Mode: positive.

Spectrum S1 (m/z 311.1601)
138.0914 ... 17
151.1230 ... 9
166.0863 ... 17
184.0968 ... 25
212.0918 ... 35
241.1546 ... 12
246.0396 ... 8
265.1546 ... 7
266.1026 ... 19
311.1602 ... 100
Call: Ion formula C15H23N2O5+; adduct and structure open. Retention time: 154 s.
Peak formulas, by exact mass: 311.1602 precursor; 266.1026 C13H16NO5+ (loss of C2H7N); 265.1546 C14H21N2O3+ (loss of CH2O2); 241.1546 C12H21N2O3+ (loss of C3H2O2); 212.0918 C10H14NO4+ (loss of C5H9NO); 184.0968 C9H14NO3+ (loss of C6H9NO2); 166.0863 C9H12NO2+ (loss of C6H11NO3); 151.1230 C9H15N2+ (loss of C6H8O5); 138.0914 C8H12NO+ (loss of C7H11NO4)

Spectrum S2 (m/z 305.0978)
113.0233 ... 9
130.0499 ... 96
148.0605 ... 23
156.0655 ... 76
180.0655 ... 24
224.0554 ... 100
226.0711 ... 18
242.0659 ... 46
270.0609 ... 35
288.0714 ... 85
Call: Ion C11H17N2O8+, likely [M+NH4]+ of C11H13NO8; structure open. Retention time: 90 s.
Peak formulas, by exact mass: 288.0714 C11H14NO8+ (loss of NH3); 270.0609 C11H12NO7+ (loss of H2O + NH3); 242.0659 C10H12NO6+ (loss of CH5NO2); 226.0711 C10H12NO5+ (loss of CH5NO3); 224.0554 C10H10NO5+ (loss of CH7NO3); 180.0655 C9H10NO3+ (loss of C2H7NO5); 156.0655 C7H10NO3+ (loss of C4H7NO5); 148.0605 C5H10NO4+ (loss of C6H7NO4); 130.0499 C5H8NO3+ (loss of C6H9NO5); 113.0233 C5H5O3+ (loss of C6H12N2O5)

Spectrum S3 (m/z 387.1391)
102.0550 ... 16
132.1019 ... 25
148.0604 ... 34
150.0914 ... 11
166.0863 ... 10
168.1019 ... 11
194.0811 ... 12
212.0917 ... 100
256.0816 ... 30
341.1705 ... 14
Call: Ion C16H23N2O9+, likely [M+H]+ of C16H22N2O9; structure open. Retention time: 167 s.
Peak formulas, by exact mass: 256.0816 C11H14NO6+ (loss of C5H9NO3); 212.0917 C10H14NO4+ (loss of C6H9NO5); 194.0811 C10H12NO3+ (loss of C6H11NO6); 168.1019 C9H14NO2+; 166.0863 C9H12NO2+; 150.0914 C9H12NO+; 148.0604 C5H10NO4+; 132.1019 C6H14NO2+; 102.0550 C4H8NO2+

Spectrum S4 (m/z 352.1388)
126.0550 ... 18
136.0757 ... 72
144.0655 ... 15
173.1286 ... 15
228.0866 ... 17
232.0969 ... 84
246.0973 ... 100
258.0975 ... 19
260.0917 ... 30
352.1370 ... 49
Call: Ion formula C17H22NO7+; adduct and structure open. Retention time: 129 s.
Peak formulas, by exact mass: 352.1370 precursor; 260.0917 C14H14NO4+ (loss of C3H8O3); 258.0975 C11H16NO6+ (loss of C6H6O); 246.0973 C10H16NO6+ (loss of C7H6O); 232.0969 C13H14NO3+ (loss of C4H8O4); 228.0866 C10H14NO5+ (loss of C7H8O2); 144.0655 C6H10NO3+; 136.0757 C8H10NO+; 126.0550 C6H8NO2+

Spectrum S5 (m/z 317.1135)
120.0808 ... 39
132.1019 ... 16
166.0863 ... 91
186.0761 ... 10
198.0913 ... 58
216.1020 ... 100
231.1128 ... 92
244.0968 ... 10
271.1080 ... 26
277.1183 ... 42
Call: Formula C16H16N2O5 ([M+H]+), rings plus double bonds: 10. No structure assigned. Retention time: 154 s.
Peak formulas, by exact mass: 271.1080 C15H15N2O3+ (loss of CH2O2); 244.0968 C14H14NO3+ (loss of C2H3NO2); 231.1128 C13H15N2O2+ (loss of C3H2O3); 216.1020 C13H14NO2+ (loss of C3H3NO3); 198.0913 C13H12NO+ (loss of C3H5NO4); 186.0761 C8H12NO4+ (loss of C8H5NO); 166.0863 C9H12NO2+ (loss of C7H5NO3)

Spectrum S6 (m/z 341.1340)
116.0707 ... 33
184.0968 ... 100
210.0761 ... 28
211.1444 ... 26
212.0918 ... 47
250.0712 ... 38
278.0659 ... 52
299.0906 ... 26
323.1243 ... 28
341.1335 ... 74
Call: Ion formula C15H21N2O7+; adduct and structure open. Retention time: 94 s.
Peak formulas, by exact mass: 341.1335 precursor; 323.1243 C15H19N2O6+ (loss of H2O); 278.0659 C13H12NO6+ (loss of C2H9NO); 250.0712 C12H12NO5+ (loss of C3H9NO2); 212.0918 C10H14NO4+ (loss of C5H7NO3); 211.1444 C11H19N2O2+ (loss of C4H2O5); 210.0761 C10H12NO4+ (loss of C5H9NO3); 184.0968 C9H14NO3+ (loss of C6H7NO4); 116.0707 C5H10NO2+

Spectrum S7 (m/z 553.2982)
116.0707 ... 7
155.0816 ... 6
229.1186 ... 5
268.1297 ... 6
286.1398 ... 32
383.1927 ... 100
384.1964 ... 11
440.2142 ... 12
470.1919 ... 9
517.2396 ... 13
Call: Ion C25H41N6O8+, likely [M+H]+ of C25H40N6O8; structure open. Retention time: 112 s.
Peak formulas, by exact mass: 440.2142 C19H30N5O7+ (loss of C6H11NO); 383.1927 C17H27N4O6+ (loss of C8H14N2O2); 286.1398 C12H20N3O5+; 268.1297 C12H18N3O4+; 229.1186 C10H17N2O4+; 155.0816 C7H11N2O2+; 116.0707 C5H10NO2+

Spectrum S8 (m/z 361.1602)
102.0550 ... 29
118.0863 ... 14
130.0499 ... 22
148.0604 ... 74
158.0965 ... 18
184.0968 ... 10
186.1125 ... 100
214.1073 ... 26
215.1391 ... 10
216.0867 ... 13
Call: Ion C15H25N2O8+, likely [M+H]+ of C15H24N2O8; structure open. Retention time: 120 s.
Peak formulas, by exact mass: 216.0867 C9H14NO5+ (loss of C6H11NO3); 215.1391 C10H19N2O3+ (loss of C5H6O5); 214.1073 C10H16NO4+ (loss of C5H9NO4); 186.1125 C9H16NO3+ (loss of C6H9NO5); 184.0968 C9H14NO3+ (loss of C6H11NO5); 158.0965 C11H12N+; 148.0604 C5H10NO4+; 130.0499 C5H8NO3+; 118.0863 C5H12NO2+; 102.0550 C4H8NO2+

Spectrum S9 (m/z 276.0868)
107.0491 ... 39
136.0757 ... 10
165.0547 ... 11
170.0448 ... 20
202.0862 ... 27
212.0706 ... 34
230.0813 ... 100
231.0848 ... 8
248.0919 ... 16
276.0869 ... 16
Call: Ion formula C14H14NO5+; adduct and structure open. Retention time: 181 s.
Peak formulas, by exact mass: 276.0869 precursor; 248.0919 C13H14NO4+ (loss of CO); 230.0813 C13H12NO3+ (loss of CH2O2); 212.0706 C13H10NO2+ (loss of CH2O2 + H2O); 202.0862 C12H12NO2+ (loss of C2H2O3); 170.0448 C7H8NO4+ (loss of C7H6O); 165.0547 C9H9O3+ (loss of C5H5NO2); 136.0757 C8H10NO+ (loss of C6H4O4); 107.0491 C7H7O+ (loss of C7H7NO4)

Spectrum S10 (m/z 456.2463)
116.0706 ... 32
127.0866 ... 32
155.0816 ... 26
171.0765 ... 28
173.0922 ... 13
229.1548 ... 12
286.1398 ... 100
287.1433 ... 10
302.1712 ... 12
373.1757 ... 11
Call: Ion C20H34N5O7+, likely [M+H]+ of C20H33N5O7; structure open. Retention time: 110 s.
Peak formulas, by exact mass: 302.1712 C13H24N3O5+ (loss of C7H10N2O2); 286.1398 C12H20N3O5+ (loss of C8H14N2O2); 229.1548 C11H21N2O3+; 173.0922 C7H13N2O3+; 171.0765 C7H11N2O3+; 155.0816 C7H11N2O2+; 127.0866 C6H11N2O+; 116.0706 C5H10NO2+

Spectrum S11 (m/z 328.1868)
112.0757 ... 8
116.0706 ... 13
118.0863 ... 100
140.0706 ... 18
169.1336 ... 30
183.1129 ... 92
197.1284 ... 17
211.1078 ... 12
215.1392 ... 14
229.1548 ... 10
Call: Ion C15H26N3O5+, likely [M+H]+ of C15H25N3O5; structure open. Retention time: 128 s.
Peak formulas, by exact mass: 229.1548 C11H21N2O3+ (loss of C4H5NO2); 215.1392 C10H19N2O3+ (loss of C5H7NO2); 211.1078 C10H15N2O3+ (loss of C5H11NO2); 197.1284 C10H17N2O2+ (loss of C5H9NO3); 183.1129 C9H15N2O2+ (loss of C6H11NO3); 169.1336 C9H17N2O+ (loss of C6H9NO4); 140.0706 C7H10NO2+ (loss of C8H16N2O3); 118.0863 C5H12NO2+; 116.0706 C5H10NO2+; 112.0757 C6H10NO+

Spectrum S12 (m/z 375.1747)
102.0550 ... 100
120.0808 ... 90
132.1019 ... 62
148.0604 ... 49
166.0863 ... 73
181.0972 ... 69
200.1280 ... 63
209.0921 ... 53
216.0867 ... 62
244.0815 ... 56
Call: Ion C16H27N2O8+, likely [M+H]+ of C16H26N2O8; structure open. Retention time: 168 s.
Peak formulas, by exact mass: 244.0815 C10H14NO6+ (loss of C6H13NO2); 216.0867 C9H14NO5+ (loss of C7H13NO3); 209.0921 C10H13N2O3+ (loss of C6H14O5); 200.1280 C10H18NO3+ (loss of C6H9NO5); 181.0972 C9H13N2O2+ (loss of C7H14O6); 166.0863 C9H12NO2+; 148.0604 C5H10NO4+; 132.1019 C6H14NO2+; 102.0550 C4H8NO2+

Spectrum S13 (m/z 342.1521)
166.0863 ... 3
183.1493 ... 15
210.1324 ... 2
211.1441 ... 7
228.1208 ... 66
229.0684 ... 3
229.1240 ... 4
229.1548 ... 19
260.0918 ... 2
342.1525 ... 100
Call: Ion C14H25NNaO7+, likely [M+Na]+ of C14H25NO7; structure open. Class: Carboxylic acids and derivatives. This ion alone may not settle the call. Retention time: 152 s.
Peak formulas, by exact mass: 342.1525 precursor; 229.0684 C8H14NaO6+ (loss of C6H11NO); 228.1208 C9H19NNaO4+ (loss of C5H6O3); 166.0863 C9H12NO2+ (loss of C5H13NaO5)

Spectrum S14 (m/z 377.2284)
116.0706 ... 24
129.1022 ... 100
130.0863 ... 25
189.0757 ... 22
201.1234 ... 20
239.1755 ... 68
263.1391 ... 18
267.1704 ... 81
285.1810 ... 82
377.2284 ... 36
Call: Ion C17H33N2O7+, likely [M+H]+ of C17H32N2O7; structure open. Retention time: 128 s.
Peak formulas, by exact mass: 377.2284 precursor; 285.1810 C14H25N2O4+ (loss of C3H8O3); 267.1704 C14H23N2O3+ (loss of C3H10O4); 263.1391 C14H19N2O3+ (loss of C3H14O4); 239.1755 C13H23N2O2+ (loss of C4H10O5); 201.1234 C9H17N2O3+ (loss of C8H16O4); 189.0757 C8H13O5+ (loss of C9H20N2O2); 130.0863 C6H12NO2+; 129.1022 C6H13N2O+; 116.0706 C5H10NO2+

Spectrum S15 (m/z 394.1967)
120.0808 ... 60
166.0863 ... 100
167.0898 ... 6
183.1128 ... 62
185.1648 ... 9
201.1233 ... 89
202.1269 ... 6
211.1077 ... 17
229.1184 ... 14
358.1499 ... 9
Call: Ion C19H28N3O6+, likely [M+H]+ of C19H27N3O6; structure open. Class: Polypeptides. Retention time: 133 s.
Possible structures for C19H27N3O6 [M+H]+ (probability): Glu-Val-Phe, CC(C)C(NC(=O)C(N)CCC(=O)O)C(=O)NC(Cc1ccccc1)C(=O)O, p=0.11; none of these, p=0.89
Peak formulas, by exact mass: 229.1184 C10H17N2O4+ (loss of C9H11NO2); 211.1077 C10H15N2O3+ (loss of C9H13NO3); 201.1233 C9H17N2O3+ (loss of C10H11NO3); 185.1648 C10H21N2O+; 183.1128 C9H15N2O2+; 166.0863 C9H12NO2+

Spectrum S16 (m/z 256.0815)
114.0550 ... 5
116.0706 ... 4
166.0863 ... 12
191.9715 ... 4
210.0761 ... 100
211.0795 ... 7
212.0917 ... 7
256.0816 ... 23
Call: Ion formula C11H14NO6+; adduct and structure open. Retention time: 170 s.
Peak formulas, by exact mass: 256.0816 precursor; 212.0917 C10H14NO4+ (loss of CO2); 210.0761 C10H12NO4+ (loss of CH2O2); 166.0863 C9H12NO2+ (loss of C2H2O4); 116.0706 C5H10NO2+ (loss of C6H4O4); 114.0550 C5H8NO2+ (loss of C6H6O4)

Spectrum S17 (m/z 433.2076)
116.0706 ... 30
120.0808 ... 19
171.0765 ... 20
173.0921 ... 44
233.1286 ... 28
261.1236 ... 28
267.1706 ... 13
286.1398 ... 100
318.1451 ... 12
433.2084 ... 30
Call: Ion C21H29N4O6+, likely [M+H]+ of C21H28N4O6; structure open. Retention time: 123 s.
Possible structures for C21H28N4O6 [M+H]+ (probability): NC(Cc1ccccc1)C(=O)N1CC(O)CC1C(=O)NCC(=O)N1CCCC1C(=O)O (in silico), p=0.22; none of these, p=0.78
Peak formulas, by exact mass: 433.2084 precursor; 318.1451 C16H20N3O4+ (loss of C5H9NO2); 286.1398 C12H20N3O5+ (loss of C9H9NO); 267.1706 C14H23N2O3+ (loss of C7H6N2O3); 261.1236 C14H17N2O3+ (loss of C7H12N2O3); 233.1286 C13H17N2O2+; 173.0921 C7H13N2O3+; 171.0765 C7H11N2O3+; 116.0706 C5H10NO2+

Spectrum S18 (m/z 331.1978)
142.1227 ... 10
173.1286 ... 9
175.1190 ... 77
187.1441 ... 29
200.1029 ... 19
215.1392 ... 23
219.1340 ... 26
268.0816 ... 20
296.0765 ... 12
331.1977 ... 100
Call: Ion C14H27N4O5+, likely [M+H]+ of C14H26N4O5; structure open. Retention time: 119 s.
Peak formulas, by exact mass: 331.1977 precursor; 219.1340 C9H19N2O4+ (loss of C5H8N2O); 215.1392 C10H19N2O3+ (loss of C4H8N2O2); 200.1029 C8H14N3O3+ (loss of C6H13NO2); 187.1441 C9H19N2O2+ (loss of C5H8N2O3); 175.1190 C6H15N4O2+ (loss of C8H12O3); 173.1286 C8H17N2O2+ (loss of C6H10N2O3); 142.1227 C8H16NO+ (loss of C6H11N3O4)

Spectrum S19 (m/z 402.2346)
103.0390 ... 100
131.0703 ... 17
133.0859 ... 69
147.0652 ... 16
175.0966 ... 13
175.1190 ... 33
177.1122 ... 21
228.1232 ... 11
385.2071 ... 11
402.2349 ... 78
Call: Ion C17H32N5O6+, likely [M+H]+ of C17H31N5O6; structure open. Class: Carboxylic acids and derivatives. Retention time: 136 s.
Peak formulas, by exact mass: 402.2349 precursor; 385.2071 C17H29N4O6+ (loss of NH3); 228.1232 C11H18NO4+ (loss of C6H14N4O2); 177.1122 C8H17O4+; 175.1190 C6H15N4O2+; 175.0966 C8H15O4+; 147.0652 C6H11O4+; 133.0859 C6H13O3+; 131.0703 C6H11O3+; 103.0390 C4H7O3+

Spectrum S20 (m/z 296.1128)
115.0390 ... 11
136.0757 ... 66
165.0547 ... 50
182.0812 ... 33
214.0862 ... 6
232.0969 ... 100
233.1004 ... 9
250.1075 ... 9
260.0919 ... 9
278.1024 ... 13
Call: Ion C14H18NO6+, likely [M+H]+ of C14H17NO6; structure open. Retention time: 128 s.
Possible structures for C14H17NO6 [M+H]+ (probability): CC(CC(=O)O)C(=O)NC(Cc1ccc(O)cc1)C(=O)O, p=0.18; O=C(O)CCCC(=O)NC(Cc1ccc(O)cc1)C(=O)O (in silico), p=0.12; none of these, p=0.70
Peak formulas, by exact mass: 278.1024 C14H16NO5+ (loss of H2O); 260.0919 C14H14NO4+ (loss of 2 H2O); 250.1075 C13H16NO4+ (loss of CH2O2); 232.0969 C13H14NO3+ (loss of CH2O2 + H2O); 214.0862 C13H12NO2+ (loss of CH6O4); 182.0812 C9H12NO3+ (loss of C5H6O3); 165.0547 C9H9O3+ (loss of C5H9NO3); 136.0757 C8H10NO+ (loss of C6H8O5); 115.0390 C5H7O3+ (loss of C9H11NO3)

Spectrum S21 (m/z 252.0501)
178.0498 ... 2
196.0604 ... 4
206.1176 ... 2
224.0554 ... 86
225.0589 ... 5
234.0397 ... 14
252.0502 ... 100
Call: Tentative composition C11H10NO6+. Retention time: 110 s.
Peak formulas, by exact mass: 252.0502 precursor; 234.0397 C11H8NO5+ (loss of H2O); 224.0554 C10H10NO5+ (loss of CO); 196.0604 C9H10NO4+ (loss of C2O2)

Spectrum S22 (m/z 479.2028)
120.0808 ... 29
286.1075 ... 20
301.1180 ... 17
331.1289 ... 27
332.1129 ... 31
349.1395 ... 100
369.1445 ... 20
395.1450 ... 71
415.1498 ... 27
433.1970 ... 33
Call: Ion C23H31N2O9+, likely [M+H]+ of C23H30N2O9; structure open. Retention time: 182 s.
Peak formulas, by exact mass: 433.1970 C22H29N2O7+ (loss of CH2O2); 415.1498 C21H23N2O7+ (loss of C2H8O2); 395.1450 C18H23N2O8+ (loss of C5H8O); 369.1445 C20H21N2O5+ (loss of C3H10O4); 349.1395 C17H21N2O6+ (loss of C6H10O3); 332.1129 C17H18NO6+ (loss of C6H13NO3); 331.1289 C17H19N2O5+ (loss of C6H12O4); 301.1180 C16H17N2O4+ (loss of C7H14O5); 286.1075 C16H16NO4+ (loss of C7H15NO5)

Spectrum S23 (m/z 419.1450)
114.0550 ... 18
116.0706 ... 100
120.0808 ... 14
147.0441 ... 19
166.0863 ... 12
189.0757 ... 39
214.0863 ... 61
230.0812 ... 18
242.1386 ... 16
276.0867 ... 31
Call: Formula C20H22N2O8 ([M+H]+), rings plus double bonds: 11. No structure assigned. Retention time: 186 s.
Peak formulas, by exact mass: 276.0867 C14H14NO5+ (loss of C6H9NO3); 230.0812 C13H12NO3+ (loss of C7H11NO5); 214.0863 C13H12NO2+; 189.0757 C8H13O5+; 166.0863 C9H12NO2+; 147.0441 C9H7O2+; 116.0706 C5H10NO2+; 114.0550 C5H8NO2+

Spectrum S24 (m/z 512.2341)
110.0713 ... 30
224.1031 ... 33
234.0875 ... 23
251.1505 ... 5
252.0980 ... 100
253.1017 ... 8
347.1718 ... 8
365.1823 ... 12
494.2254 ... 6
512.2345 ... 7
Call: Ion C22H34N5O9+, likely [M+H]+ of C22H33N5O9; structure open. Retention time: 104 s.
Peak formulas, by exact mass: 512.2345 precursor; 494.2254 C22H32N5O8+ (loss of H2O); 365.1823 C17H25N4O5+ (loss of C5H9NO4); 347.1718 C17H23N4O4+ (loss of C5H11NO5); 252.0980 C11H14N3O4+; 251.1505 C12H19N4O2+; 234.0875 C11H12N3O3+; 224.1031 C10H14N3O3+; 110.0713 C5H8N3+

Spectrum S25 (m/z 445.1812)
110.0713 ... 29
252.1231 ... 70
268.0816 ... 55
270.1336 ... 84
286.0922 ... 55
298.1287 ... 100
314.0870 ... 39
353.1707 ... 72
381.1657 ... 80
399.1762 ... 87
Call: Ion C19H29N2O10+, likely [M+H]+ of C19H28N2O10; structure open. Class: Carboxylic acids and derivatives. Retention time: 164 s.
Peak formulas, by exact mass: 399.1762 C18H27N2O8+ (loss of CH2O2); 381.1657 C18H25N2O7+ (loss of CH2O2 + H2O); 353.1707 C17H25N2O6+ (loss of C2H4O4); 314.0870 C13H16NO8+ (loss of C6H13NO2); 298.1287 C14H20NO6+ (loss of C5H9NO4); 286.0922 C12H16NO7+ (loss of C7H13NO3); 270.1336 C13H20NO5+ (loss of C6H9NO5); 268.0816 C12H14NO6+ (loss of C7H15NO4); 252.1231 C13H18NO4+ (loss of C6H11NO6)

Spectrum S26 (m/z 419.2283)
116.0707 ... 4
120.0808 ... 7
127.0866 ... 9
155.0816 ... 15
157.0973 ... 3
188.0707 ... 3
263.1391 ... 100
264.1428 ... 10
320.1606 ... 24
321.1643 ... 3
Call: Ion C21H31N4O5+, likely [M+H]+ of C21H30N4O5; structure open. Class: Polypeptides. Retention time: 163 s.
Possible structures for C21H30N4O5 [M+H]+ (probability): CC(C)C(N)C(=O)NCC(=O)N1CCCC1C(=O)NC(Cc1ccccc1)C(=O)O (in silico), p=0.22; none of these, p=0.78
Peak formulas, by exact mass: 320.1606 C16H22N3O4+ (loss of C5H9NO); 263.1391 C14H19N2O3+ (loss of C7H12N2O2); 155.0816 C7H11N2O2+; 127.0866 C6H11N2O+

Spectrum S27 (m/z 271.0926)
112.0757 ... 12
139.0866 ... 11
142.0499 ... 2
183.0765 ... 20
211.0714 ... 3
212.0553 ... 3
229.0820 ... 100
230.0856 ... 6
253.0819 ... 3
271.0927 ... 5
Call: Ion C11H15N2O6+, likely [M+H]+ of C11H14N2O6; structure open. Retention time: 95 s.
Peak formulas, by exact mass: 271.0927 precursor; 229.0820 C9H13N2O5+ (loss of C2H2O); 183.0765 C8H11N2O3+ (loss of C3H4O3); 139.0866 C7H11N2O+ (loss of C4H4O5); 112.0757 C6H10NO+ (loss of C5H5NO5)

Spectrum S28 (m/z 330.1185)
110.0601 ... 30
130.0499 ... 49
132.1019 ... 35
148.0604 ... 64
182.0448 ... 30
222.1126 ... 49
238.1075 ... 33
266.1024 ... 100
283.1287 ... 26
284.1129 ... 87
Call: Ion C14H20NO8+, likely [M+H]+ of C14H19NO8; structure open. Class: Carboxylic acids and derivatives. Retention time: 175 s.
Peak formulas, by exact mass: 284.1129 C13H18NO6+ (loss of CH2O2); 266.1024 C13H16NO5+ (loss of CH2O2 + H2O); 238.1075 C12H16NO4+ (loss of C2H4O4); 222.1126 C12H16NO3+ (loss of C2H4O5); 182.0448 C8H8NO4+ (loss of C6H12O4); 148.0604 C5H10NO4+ (loss of C9H10O4); 132.1019 C6H14NO2+ (loss of C8H6O6); 130.0499 C5H8NO3+; 110.0601 C6H8NO+

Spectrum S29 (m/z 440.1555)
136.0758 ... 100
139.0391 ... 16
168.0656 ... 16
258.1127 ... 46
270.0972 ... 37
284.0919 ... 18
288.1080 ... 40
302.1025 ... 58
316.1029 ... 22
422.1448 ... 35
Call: Ion formula C20H26NO10+; adduct and structure open. Retention time: 138 s.
Peak formulas, by exact mass: 422.1448 C20H24NO9+ (loss of H2O); 316.1029 C13H18NO8+ (loss of C7H8O2); 302.1025 C16H16NO5+ (loss of C4H10O5); 288.1080 C12H18NO7+ (loss of C8H8O3); 270.0972 C12H16NO6+ (loss of C8H10O4); 258.1127 C15H16NO3+ (loss of C5H10O7); 168.0656 C8H10NO3+; 139.0391 C7H7O3+; 136.0758 C8H10NO+

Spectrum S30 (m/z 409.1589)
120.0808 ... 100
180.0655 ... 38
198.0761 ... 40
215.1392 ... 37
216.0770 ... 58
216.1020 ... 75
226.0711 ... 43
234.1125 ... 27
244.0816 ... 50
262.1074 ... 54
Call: Ion formula C19H25N2O8+; adduct and structure open. Class: Carboxylic acids and derivatives. Retention time: 168 s.
Peak formulas, by exact mass: 262.1074 C14H16NO4+ (loss of C5H9NO4); 244.0816 C10H14NO6+ (loss of C9H11NO2); 234.1125 C13H16NO3+ (loss of C6H9NO5); 226.0711 C10H12NO5+ (loss of C9H13NO3); 216.1020 C13H14NO2+ (loss of C6H11NO6); 215.1392 C10H19N2O3+ (loss of C9H6O5); 198.0761 C9H12NO4+; 180.0655 C9H10NO3+

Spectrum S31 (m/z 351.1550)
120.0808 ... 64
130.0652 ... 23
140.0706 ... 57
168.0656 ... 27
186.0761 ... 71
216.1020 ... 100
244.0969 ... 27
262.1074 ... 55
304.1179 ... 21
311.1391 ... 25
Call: Ion C17H23N2O6+, likely [M+H]+ of C17H22N2O6; structure open. Class: Carboxylic acids and derivatives. Retention time: 180 s.
Peak formulas, by exact mass: 304.1179 C16H18NO5+ (loss of CH5NO); 262.1074 C14H16NO4+ (loss of C3H7NO2); 244.0969 C14H14NO3+ (loss of C3H9NO3); 216.1020 C13H14NO2+ (loss of C4H9NO4); 186.0761 C8H12NO4+ (loss of C9H11NO2); 168.0656 C8H10NO3+ (loss of C9H13NO3); 140.0706 C7H10NO2+; 130.0652 C9H8N+

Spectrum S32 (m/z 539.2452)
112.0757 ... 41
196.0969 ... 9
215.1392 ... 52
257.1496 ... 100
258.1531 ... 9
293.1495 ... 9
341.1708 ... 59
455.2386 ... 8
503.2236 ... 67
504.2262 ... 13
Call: Ion C22H39N2O13+, likely [M+H]+ of C22H38N2O13; structure open. Retention time: 117 s.
Peak formulas, by exact mass: 503.2236 C22H35N2O11+ (loss of 2 H2O); 341.1708 C16H25N2O6+ (loss of C6H14O7); 293.1495 C15H21N2O4+; 257.1496 C12H21N2O4+; 215.1392 C10H19N2O3+; 196.0969 C10H14NO3+; 112.0757 C6H10NO+

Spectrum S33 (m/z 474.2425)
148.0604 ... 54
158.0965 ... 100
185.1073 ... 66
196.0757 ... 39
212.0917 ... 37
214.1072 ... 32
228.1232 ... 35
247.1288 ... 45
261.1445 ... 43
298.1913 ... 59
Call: Ion C21H36N3O9+, likely [M+H]+ of C21H35N3O9; structure open. Retention time: 173 s.
Peak formulas, by exact mass: 298.1913 C18H24N3O+ (loss of C3H12O8); 261.1445 C11H21N2O5+; 247.1288 C10H19N2O5+; 228.1232 C11H18NO4+; 214.1072 C10H16NO4+; 212.0917 C10H14NO4+; 196.0757 C13H10NO+; 185.1073 C12H13N2+; 158.0965 C11H12N+; 148.0604 C5H10NO4+

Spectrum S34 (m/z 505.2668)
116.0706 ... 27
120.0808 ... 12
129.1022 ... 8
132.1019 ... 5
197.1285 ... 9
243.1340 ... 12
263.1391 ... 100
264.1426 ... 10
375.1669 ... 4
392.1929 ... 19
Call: Ion C25H37N4O7+, likely [M+H]+ of C25H36N4O7; structure open. Retention time: 130 s.
Peak formulas, by exact mass: 392.1929 C20H28N2O6+•; 375.1669 C18H23N4O5+ (loss of C7H14O2); 263.1391 C14H19N2O3+; 243.1340 C11H19N2O4+; 197.1285 C10H17N2O2+; 132.1019 C6H14NO2+; 129.1022 C6H13N2O+; 116.0706 C5H10NO2+

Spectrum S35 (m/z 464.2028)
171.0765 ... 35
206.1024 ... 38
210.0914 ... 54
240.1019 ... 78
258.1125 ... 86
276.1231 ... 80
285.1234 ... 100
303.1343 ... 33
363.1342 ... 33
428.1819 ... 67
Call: Tentative composition C22H30N3O8+. Retention time: 140 s.
Peak formulas, by exact mass: 428.1819 C22H26N3O6+ (loss of 2 H2O); 363.1342 C21H19N2O4+ (loss of CH11NO4); 303.1343 C16H19N2O4+ (loss of C6H11NO4); 285.1234 C16H17N2O3+ (loss of C6H13NO5); 276.1231 C15H18NO4+ (loss of C7H12N2O4); 258.1125 C15H16NO3+; 240.1019 C15H14NO2+; 210.0914 C14H12NO+; 206.1024 C8H16NO5+; 171.0765 C7H11N2O3+

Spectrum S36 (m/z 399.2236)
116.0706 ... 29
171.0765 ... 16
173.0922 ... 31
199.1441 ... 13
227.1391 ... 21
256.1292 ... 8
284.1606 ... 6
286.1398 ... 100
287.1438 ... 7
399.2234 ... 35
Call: Ion C18H31N4O6+, likely [M+H]+ of C18H30N4O6; structure open. Retention time: 85 s.
Peak formulas, by exact mass: 399.2234 precursor; 286.1398 C12H20N3O5+ (loss of C6H11NO); 284.1606 C13H22N3O4+ (loss of C5H9NO2); 256.1292 C11H18N3O4+ (loss of C7H13NO2); 227.1391 C11H19N2O3+ (loss of C7H12N2O3); 199.1441 C10H19N2O2+; 173.0922 C7H13N2O3+; 171.0765 C7H11N2O3+; 116.0706 C5H10NO2+

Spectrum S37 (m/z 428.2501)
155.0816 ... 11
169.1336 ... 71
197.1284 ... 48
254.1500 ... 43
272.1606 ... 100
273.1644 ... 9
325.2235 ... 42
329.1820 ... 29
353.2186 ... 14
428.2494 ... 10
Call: Ion C19H34N5O6+, likely [M+H]+ of C19H33N5O6; structure open. Class: Polypeptides. Retention time: 86 s.
Possible structures for C19H33N5O6 [M+H]+ (probability): CC(C)C(N)C(=O)NCC(=O)N1CCCC1C(=O)NC(C(=O)NCC(=O)O)C(C)C (in silico), p=0.16; CC(C)C(N)C(=O)N1CCCC1C(=O)NCC(=O)NC(C(=O)NCC(=O)O)C(C)C, p=0.05; none of these, p=0.79
Peak formulas, by exact mass: 428.2494 precursor; 353.2186 C17H29N4O4+ (loss of C2H5NO2); 329.1820 C14H25N4O5+ (loss of C5H9NO); 325.2235 C16H29N4O3+ (loss of C3H5NO3); 272.1606 C12H22N3O4+ (loss of C7H12N2O2); 254.1500 C12H20N3O3+ (loss of C7H14N2O3); 197.1284 C10H17N2O2+; 169.1336 C9H17N2O+; 155.0816 C7H11N2O2+

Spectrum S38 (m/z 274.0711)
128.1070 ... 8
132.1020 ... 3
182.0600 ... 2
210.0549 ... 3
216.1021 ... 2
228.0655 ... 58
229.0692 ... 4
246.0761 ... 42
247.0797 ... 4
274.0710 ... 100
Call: Ion C14H12NO5+, likely [M+H]+ of C14H11NO5; structure open. Retention time: 119 s.
Peak formulas, by exact mass: 274.0710 precursor; 246.0761 C13H12NO4+ (loss of CO); 228.0655 C13H10NO3+ (loss of CH2O2); 210.0549 C13H8NO2+ (loss of CH2O2 + H2O)

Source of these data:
Organism: Actinobacteria bacterium OK074
Acquired on: Q Exactive
Study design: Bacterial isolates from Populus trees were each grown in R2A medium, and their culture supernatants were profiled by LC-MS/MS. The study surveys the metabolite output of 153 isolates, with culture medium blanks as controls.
Material: culture supernatant
Extract: methanol-water (1:1)
Medium: R2A
Strain: Actinobacteria bacterium OK074
Method: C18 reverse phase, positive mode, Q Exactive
Data set: Populus trees 153 microbial isolates
Keywords: Populus tree, Plant-microbiome
MassIVE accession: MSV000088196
